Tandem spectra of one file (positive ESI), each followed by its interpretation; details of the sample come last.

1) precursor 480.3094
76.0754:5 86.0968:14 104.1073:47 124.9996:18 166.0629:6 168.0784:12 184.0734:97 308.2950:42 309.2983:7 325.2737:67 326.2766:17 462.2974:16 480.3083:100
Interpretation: Fragments are those of a lysophosphatidylcholine. Mass fits LPC 15:1, C23H46NO7P, as [M+H]+. It comes off at 9.4 min.
Peak assignments: 76.0754 C3H10NO+ | 86.0968 C5H12N+ | 104.1073 C5H14NO+ | 124.9996 C2H6O4P+ | 166.0629 C5H13NO3P+ | 168.0784 C5H15NO3P+ | 184.0734 C5H15NO4P+ | 308.2950 C20H38NO+ | 325.2737 C20H37O3+ | 462.2974 C23H45NO6P+ loss of H2O | 480.3083 precursor

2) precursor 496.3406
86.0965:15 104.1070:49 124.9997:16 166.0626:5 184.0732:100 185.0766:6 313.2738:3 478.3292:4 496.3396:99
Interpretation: Fragments are those of a lysophosphatidylcholine. Mass fits LPC 16:0, C24H50NO7P, as [M+H]+. Branching and the place of the chain on the backbone are not determined. It comes off at 9.5 min.
Peak assignments: 86.0965 C5H12N+ | 104.1070 C5H14NO+ | 124.9997 C2H6O4P+ | 166.0626 C5H13NO3P+ | 184.0732 C5H15NO4P+ | 496.3396 precursor

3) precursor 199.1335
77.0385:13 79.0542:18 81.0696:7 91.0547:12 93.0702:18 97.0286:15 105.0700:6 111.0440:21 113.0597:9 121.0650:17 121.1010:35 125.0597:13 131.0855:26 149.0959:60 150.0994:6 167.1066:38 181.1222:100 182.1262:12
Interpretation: Ion formula C11H19O3+; adduct and structure open. (p = 1.00). It comes off at 8.5 min.
Peak assignments: 77.0385 C6H5+ | 79.0542 C6H7+ | 81.0696 C6H9+ | 91.0547 C7H7+ | 93.0702 C7H9+ | 97.0286 C5H5O2+ | 105.0700 C8H9+ loss of C3H10O3 | 111.0440 C6H7O2+ loss of C5H12O | 113.0597 C6H9O2+ loss of C5H10O | 121.0650 C8H9O+ loss of C3H10O2 | 121.1010 C9H13+ loss of C2H6O3 | 125.0597 C7H9O2+ loss of C4H10O | 131.0855 C10H11+ loss of CH8O3 | 149.0959 C10H13O+ loss of CH6O2 | 167.1066 C10H15O2+ loss of CH4O | 181.1222 C11H17O2+ loss of H2O

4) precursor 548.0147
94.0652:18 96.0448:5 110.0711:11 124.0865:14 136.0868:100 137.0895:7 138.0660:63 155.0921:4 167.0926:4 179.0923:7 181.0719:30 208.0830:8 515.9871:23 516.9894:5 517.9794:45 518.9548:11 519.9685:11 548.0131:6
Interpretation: C18H24Br2N5O5+; most likely C18H23Br2N5O5 as [M+H]+. No structure assigned. (p = 0.92). It comes off at 5.7 min.
Peak assignments: 94.0652 C6H8N+ | 96.0448 C5H6NO+ | 110.0711 C5H8N3+ | 124.0865 C6H10N3+ | 136.0868 C7H10N3+ | 138.0660 C6H8N3O+ | 155.0921 C6H11N4O+ | 181.0719 C7H9N4O2+ | 208.0830 C8H10N5O2+ | 515.9871 C17H20Br2N5O4+ loss of CH4O | 517.9794 C17H20Br2N4O5+• | 548.0131 precursor

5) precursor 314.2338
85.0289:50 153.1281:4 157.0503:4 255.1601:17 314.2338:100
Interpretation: Ion formula C17H32NO4+; adduct and structure open. Likely class: Fatty Acyls. (p = 1.00). It comes off at 6.8 min.
Peak assignments: 85.0289 C4H5O2+ | 153.1281 C10H17O+ | 157.0503 C7H9O4+ | 255.1601 C14H23O4+ loss of C3H9N | 314.2338 precursor

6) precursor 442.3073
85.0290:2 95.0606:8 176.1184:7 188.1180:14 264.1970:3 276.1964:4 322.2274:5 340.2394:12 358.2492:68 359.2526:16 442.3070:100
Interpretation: C26H40N3O3+; most likely C26H39N3O3 as [M+H]+. No structure assigned. (p = 0.96). It comes off at 8.2 min.
Peak assignments: 95.0606 C5H7N2+ | 176.1184 C10H14N3+ | 188.1180 C11H14N3+ | 264.1970 C16H26NO2+ | 276.1964 C17H26NO2+ | 322.2274 C21H28N3+ | 358.2492 C21H32N3O2+ loss of C5H8O | 442.3070 precursor

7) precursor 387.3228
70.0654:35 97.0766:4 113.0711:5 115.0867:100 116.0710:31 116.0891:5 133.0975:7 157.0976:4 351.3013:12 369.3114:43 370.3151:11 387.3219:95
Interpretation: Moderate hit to 3-hydroxyhexadecanoyl ornithine, CCCCCCCCCCCCCC(O)CC(=O)NC(CCCN)C(=O)O; C21H42N2O4 as [M+H]+. The formula is firmer than the structure. The spectrum does not separate it from (3-hydroxypentadecanoyl)lysine. It comes off at 8.3 min.
Peak assignments: 70.0654 C4H8N+ | 113.0711 C5H9N2O+ | 115.0867 C5H11N2O+ | 116.0710 C5H10NO2+ | 133.0975 C5H13N2O2+ | 351.3013 C21H39N2O2+ loss of 2 H2O | 369.3114 C21H41N2O3+ loss of H2O | 387.3219 precursor

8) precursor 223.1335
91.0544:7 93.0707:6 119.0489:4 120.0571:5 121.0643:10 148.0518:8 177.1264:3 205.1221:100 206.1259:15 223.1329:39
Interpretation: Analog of 1-[4-hydroxy-3-(2-hydroxyethyl)phenyl]ethanone (CC(=O)c1ccc(O)c(CCO)c1); mass difference +42.0470, +C3H6. Likely C13H18O3, observed as [M+H]+. The scaffold is a hypothesis. It comes off at 9.3 min.
Peak assignments: 91.0544 C7H7+ | 121.0643 C8H9O+ | 177.1264 C12H17O+ loss of CH2O2 | 205.1221 C13H17O2+ loss of H2O | 223.1329 precursor

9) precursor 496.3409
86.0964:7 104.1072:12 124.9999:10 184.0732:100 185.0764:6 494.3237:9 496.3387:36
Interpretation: Level 3: LPC 16:0 | C24H50NO7P | [M+H]+. It comes off at 9.1 min.
Peak assignments: 86.0964 C5H12N+ | 104.1072 C5H14NO+ | 124.9999 C2H6O4P+ | 184.0732 C5H15NO4P+ | 496.3387 precursor

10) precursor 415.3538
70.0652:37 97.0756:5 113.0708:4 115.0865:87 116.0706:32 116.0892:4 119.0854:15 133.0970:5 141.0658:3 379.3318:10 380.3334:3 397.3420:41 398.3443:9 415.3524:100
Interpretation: C23H47N2O4+; most likely C23H46N2O4 as [M+H]+. No structure assigned. (p = 0.98). It comes off at 9.5 min.
Possible structures for C23H46N2O4 [M+H]+ (probability): 3-hydroxyoctadecanoyl ornithine, CCCCCCCCCCCCCCCC(O)CC(=O)NC(CCCN)C(=O)O 0.19 | something else 0.81
Peak assignments: 70.0652 C4H8N+ | 97.0756 C5H9N2+ | 113.0708 C5H9N2O+ | 115.0865 C5H11N2O+ | 116.0706 C5H10NO2+ | 119.0854 C9H11+ | 133.0970 C5H13N2O2+ | 379.3318 C23H43N2O2+ loss of 2 H2O | 397.3420 C23H45N2O3+ loss of H2O | 415.3524 precursor

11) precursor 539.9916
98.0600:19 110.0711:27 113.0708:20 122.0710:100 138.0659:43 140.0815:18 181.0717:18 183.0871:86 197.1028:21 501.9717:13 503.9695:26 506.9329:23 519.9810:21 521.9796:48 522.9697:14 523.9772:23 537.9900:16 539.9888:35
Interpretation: Precursor ion composition C17H12BrFN7O8+; no structure assigned. It comes off at 5.1 min.
Peak assignments: 98.0600 C5H8NO+ | 110.0711 C5H8N3+ | 122.0710 C6H8N3+ | 138.0659 C6H8N3O+ | 181.0717 C7H9N4O2+ | 501.9717 C17H9BrN7O7+ loss of H3FO | 503.9695 C17H8BrFN7O6+ loss of 2 H2O | 521.9796 C17H10BrFN7O7+ loss of H2O | 539.9888 precursor

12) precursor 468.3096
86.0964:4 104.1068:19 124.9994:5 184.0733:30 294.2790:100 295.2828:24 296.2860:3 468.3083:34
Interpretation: Ion formula C22H47NO7P+; adduct and structure open. Likely class: Glycerophospholipids. (p = 1.00). It comes off at 8.7 min.
Peak assignments: 104.1068 C5H14NO+ | 124.9994 C2H6O4P+ | 184.0733 C5H15NO4P+ | 294.2790 C19H36NO+ | 468.3083 precursor

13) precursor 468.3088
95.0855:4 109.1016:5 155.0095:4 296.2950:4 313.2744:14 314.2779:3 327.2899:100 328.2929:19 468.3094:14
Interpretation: Lipid: LPE 17:0 (C22H46NO7P, [M+H]+). It comes off at 9.9 min.
Peak assignments: 109.1016 C8H13+ | 296.2950 C19H38NO+ | 313.2744 C19H37O3+ | 327.2899 C20H39O3+ | 468.3094 precursor

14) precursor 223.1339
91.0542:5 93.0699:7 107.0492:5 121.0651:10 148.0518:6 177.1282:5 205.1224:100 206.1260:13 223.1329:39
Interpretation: C13H19O3+; most likely C13H18O3 as [M+H]+. No structure assigned. (p = 0.98). It comes off at 9.2 min.
Possible structures for C13H18O3 [M+H]+ (probability): 1-(2,6-dihydroxy-4-pentylphenyl)ethanone, CCCCCc1cc(O)c(C(C)=O)c(O)c1 0.08 | 2-hydroxy-3-methyl-5-(3-methylbutyl)benzoic acid, Cc1cc(CCC(C)C)cc(C(=O)O)c1O 0.04 | 1-(2,4-dihydroxy-3-pentylphenyl)ethanone, CCCCCc1c(O)ccc(C(C)=O)c1O 0.03 | something else 0.85
Peak assignments: 91.0542 C7H7+ | 93.0699 C7H9+ | 107.0492 C7H7O+ | 121.0651 C8H9O+ | 177.1282 C12H17O+ loss of CH2O2 | 205.1224 C13H17O2+ loss of H2O | 223.1329 precursor

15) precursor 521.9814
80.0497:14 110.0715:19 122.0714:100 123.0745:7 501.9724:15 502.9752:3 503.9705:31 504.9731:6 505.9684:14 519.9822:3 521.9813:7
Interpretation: The ion is best explained as C17H10BrFN7O7+. Co-elutes with scan 11, which gives this ion as a fragment: possibly formed in the source. It comes off at 5.2 min.
Peak assignments: 501.9724 C17H9BrN7O7+ loss of HF | 503.9705 C17H8BrFN7O6+ loss of H2O | 521.9813 precursor

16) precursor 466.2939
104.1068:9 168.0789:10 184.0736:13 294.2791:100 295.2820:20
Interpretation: Ion formula C22H45NO7P+; adduct and structure open. (p = 0.95). It comes off at 8.8 min.
Peak assignments: 104.1068 C5H14NO+ | 168.0789 C5H15NO3P+ | 184.0736 C5H15NO4P+ | 294.2791 C19H36NO+

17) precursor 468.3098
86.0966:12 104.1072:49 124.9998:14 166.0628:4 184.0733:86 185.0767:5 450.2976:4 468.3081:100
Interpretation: Level 3: LPC 14:0 | C22H46NO7P | [M+H]+. It comes off at 8.6 min.
Peak assignments: 86.0966 C5H12N+ | 104.1072 C5H14NO+ | 124.9998 C2H6O4P+ | 166.0628 C5H13NO3P+ | 184.0733 C5H15NO4P+ | 450.2976 C22H45NO6P+ loss of H2O | 468.3081 precursor

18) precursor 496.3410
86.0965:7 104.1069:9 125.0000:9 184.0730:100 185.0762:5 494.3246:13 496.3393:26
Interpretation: [M+H]+ of LPC 16:0, C24H50NO7P (rule-based lipid annotation). It comes off at 9.1 min.
Peak assignments: 86.0965 C5H12N+ | 104.1069 C5H14NO+ | 125.0000 C2H6O4P+ | 184.0730 C5H15NO4P+ | 496.3393 precursor

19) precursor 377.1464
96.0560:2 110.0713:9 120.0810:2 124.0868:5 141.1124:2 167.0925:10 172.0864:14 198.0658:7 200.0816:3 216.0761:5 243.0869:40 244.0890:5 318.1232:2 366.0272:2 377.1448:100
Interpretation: Riboflavin, Cc1cc2nc3c(=O)[nH]c(=O)nc-3n(CC(O)C(O)C(O)CO)c2cc1C; C17H20N4O6, [M+H]+. No standard was run. (p = 0.91). It comes off at 4.7 min.
Possible structures for C17H20N4O6 [M+H]+ (probability): Riboflavin, Cc1cc2nc3c(=O)[nH]c(=O)nc-3n(CC(O)C(O)C(O)CO)c2cc1C 0.91 | something else 0.09
Peak assignments: 96.0560 C4H6N3+ | 110.0713 C5H8N3+ | 120.0810 C8H10N+ | 124.0868 C6H10N3+ | 172.0864 C10H10N3+ | 198.0658 C11H8N3O+ | 200.0816 C11H10N3O+ | 216.0761 C11H10N3O2+ | 377.1448 precursor

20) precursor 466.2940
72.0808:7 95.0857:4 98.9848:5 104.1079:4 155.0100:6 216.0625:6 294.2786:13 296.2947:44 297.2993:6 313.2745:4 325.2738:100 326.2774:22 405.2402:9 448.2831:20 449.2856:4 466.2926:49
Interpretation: Level 3: LPE 17:1 | C22H44NO7P | [M+H]+. It comes off at 9.5 min.
Peak assignments: 72.0808 C4H10N+ | 95.0857 C7H11+ | 98.9848 H4O4P+ | 155.0100 C3H8O5P+ | 216.0625 C5H15NO6P+ | 294.2786 C19H36NO+ | 296.2947 C19H38NO+ | 313.2745 C19H37O3+ | 325.2738 C20H37O3+ | 405.2402 C20H38O6P+ loss of C2H7NO | 448.2831 C22H43NO6P+ loss of H2O | 466.2926 precursor

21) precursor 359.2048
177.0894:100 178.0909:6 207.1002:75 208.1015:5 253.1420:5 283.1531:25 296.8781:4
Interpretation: Ion formula C14H27N6O5+; adduct and structure open. (p = 0.97). It comes off at 6.6 min.
Possible structures for C14H28N6O6 [M+H-H2O]+ (probability): COCN(CO)c1nc(N(COC)COC)nc(N(COC)COC)n1 0.30 | something else 0.70
Peak assignments: 177.0894 C9H11N3O+• | 207.1002 C10H13N3O2+• | 283.1531 C13H21N3O4+•

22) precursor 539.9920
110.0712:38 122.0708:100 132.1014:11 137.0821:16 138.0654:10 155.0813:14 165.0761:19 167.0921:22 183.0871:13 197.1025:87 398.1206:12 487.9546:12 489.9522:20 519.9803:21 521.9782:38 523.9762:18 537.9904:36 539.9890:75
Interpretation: The ion is best explained as C17H12BrFN7O8+. It comes off at 4.5 min.
Peak assignments: 110.0712 C5H8N3+ | 122.0708 C6H8N3+ | 138.0654 C6H8N3O+ | 165.0761 C7H9N4O+ | 521.9782 C17H10BrFN7O7+ loss of H2O | 539.9890 precursor

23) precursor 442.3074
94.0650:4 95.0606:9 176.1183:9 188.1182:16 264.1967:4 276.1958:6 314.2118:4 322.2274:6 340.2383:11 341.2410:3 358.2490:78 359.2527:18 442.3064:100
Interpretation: C26H40N3O3+; most likely C26H39N3O3 as [M+H]+. No structure assigned. (p = 0.96). It comes off at 8.2 min.
Peak assignments: 94.0650 C6H8N+ | 95.0606 C5H7N2+ | 176.1183 C10H14N3+ | 188.1182 C11H14N3+ | 264.1967 C16H26NO2+ | 276.1958 C17H26NO2+ | 314.2118 C20H28NO2+ | 322.2274 C21H28N3+ | 340.2383 C21H30N3O+ | 358.2490 C21H32N3O2+ loss of C5H8O | 442.3064 precursor

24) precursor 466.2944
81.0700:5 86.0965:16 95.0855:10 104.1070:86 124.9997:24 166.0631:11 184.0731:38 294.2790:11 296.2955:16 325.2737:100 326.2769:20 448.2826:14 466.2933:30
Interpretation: Ion formula C22H45NO7P+; adduct and structure open. Likely class: Glycerophospholipids. (p = 1.00). It comes off at 9.3 min.
Peak assignments: 81.0700 C6H9+ | 86.0965 C5H12N+ | 95.0855 C7H11+ | 104.1070 C5H14NO+ | 124.9997 C2H6O4P+ | 166.0631 C5H13NO3P+ | 184.0731 C5H15NO4P+ | 294.2790 C19H36NO+ | 296.2955 C19H38NO+ | 325.2737 C20H37O3+ | 448.2826 C22H43NO6P+ loss of H2O | 466.2933 precursor

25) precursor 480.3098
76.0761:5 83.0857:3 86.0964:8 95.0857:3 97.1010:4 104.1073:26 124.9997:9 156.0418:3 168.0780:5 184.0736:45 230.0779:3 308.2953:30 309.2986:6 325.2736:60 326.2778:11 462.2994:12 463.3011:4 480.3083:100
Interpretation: LPC 15:1, C23H46NO7P, [M+H]+; lysophosphatidylcholine by its class-specific fragments. It comes off at 9.4 min.
Peak assignments: 76.0761 C3H10NO+ | 83.0857 C6H11+ | 86.0964 C5H12N+ | 95.0857 C7H11+ | 97.1010 C7H13+ | 104.1073 C5H14NO+ | 124.9997 C2H6O4P+ | 156.0418 C3H11NO4P+ | 168.0780 C5H15NO3P+ | 184.0736 C5H15NO4P+ | 230.0779 C6H17NO6P+ | 308.2953 C20H38NO+ | 325.2736 C20H37O3+ | 462.2994 C23H45NO6P+ loss of H2O | 480.3083 precursor

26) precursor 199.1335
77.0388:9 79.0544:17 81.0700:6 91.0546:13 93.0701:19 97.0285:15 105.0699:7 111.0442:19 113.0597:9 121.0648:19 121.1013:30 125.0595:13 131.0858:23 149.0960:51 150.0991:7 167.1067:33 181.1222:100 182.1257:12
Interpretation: Ion formula C11H19O3+; adduct and structure open. (p = 1.00). It comes off at 8.5 min.
Peak assignments: 77.0388 C6H5+ | 79.0544 C6H7+ | 81.0700 C6H9+ | 91.0546 C7H7+ | 93.0701 C7H9+ | 97.0285 C5H5O2+ | 105.0699 C8H9+ loss of C3H10O3 | 111.0442 C6H7O2+ loss of C5H12O | 113.0597 C6H9O2+ loss of C5H10O | 121.0648 C8H9O+ loss of C3H10O2 | 121.1013 C9H13+ loss of C2H6O3 | 125.0595 C7H9O2+ loss of C4H10O | 131.0858 C10H11+ loss of CH8O3 | 149.0960 C10H13O+ loss of CH6O2 | 167.1067 C10H15O2+ loss of CH4O | 181.1222 C11H17O2+ loss of H2O

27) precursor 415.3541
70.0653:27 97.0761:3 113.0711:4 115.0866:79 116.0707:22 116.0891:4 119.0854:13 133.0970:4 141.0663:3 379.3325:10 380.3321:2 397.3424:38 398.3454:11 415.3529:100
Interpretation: C23H47N2O4+; most likely C23H46N2O4 as [M+H]+. No structure assigned. (p = 0.98). It comes off at 9.4 min.
Possible structures for C23H46N2O4 [M+H]+ (probability): 3-hydroxyoctadecanoyl ornithine, CCCCCCCCCCCCCCCC(O)CC(=O)NC(CCCN)C(=O)O 0.19 | something else 0.81
Peak assignments: 70.0653 C4H8N+ | 97.0761 C5H9N2+ | 113.0711 C5H9N2O+ | 115.0866 C5H11N2O+ | 116.0707 C5H10NO2+ | 119.0854 C9H11+ | 133.0970 C5H13N2O2+ | 379.3325 C23H43N2O2+ loss of 2 H2O | 397.3424 C23H45N2O3+ loss of H2O | 415.3529 precursor

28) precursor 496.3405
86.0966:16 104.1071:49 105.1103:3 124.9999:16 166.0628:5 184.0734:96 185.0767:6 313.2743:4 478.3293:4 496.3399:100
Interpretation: Lipid: LPC 16:0 (C24H50NO7P, [M+H]+). It comes off at 9.6 min.
Peak assignments: 86.0966 C5H12N+ | 104.1071 C5H14NO+ | 124.9999 C2H6O4P+ | 166.0628 C5H13NO3P+ | 184.0734 C5H15NO4P+ | 496.3399 precursor

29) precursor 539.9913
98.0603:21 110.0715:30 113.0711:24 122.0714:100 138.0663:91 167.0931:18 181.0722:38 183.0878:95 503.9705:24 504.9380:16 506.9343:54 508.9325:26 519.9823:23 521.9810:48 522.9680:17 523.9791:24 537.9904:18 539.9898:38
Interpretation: Formula only (level 4): C13H20BrCl2N5O9, [M+H]+. It comes off at 5.2 min.
Peak assignments: 98.0603 C5H8NO+ | 110.0715 C5H8N3+ | 113.0711 C5H9N2O+ | 122.0714 C6H8N3+ | 138.0663 C6H8N3O+ | 181.0722 C7H9N4O2+ | 183.0878 C7H11N4O2+ | 503.9705 C13H17BrCl2N5O7+ loss of 2 H2O | 521.9810 C13H19BrCl2N5O8+ loss of H2O | 539.9898 precursor

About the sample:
Organism: Suberea (sponge)
Sample: method: C18 reversed phase, positive ESI, Bruker ImpactII Qq-TOF; setting: Solomon Islands; extract: dichloromethane-methanol (1:1); material: frozen sponge tissue
Project: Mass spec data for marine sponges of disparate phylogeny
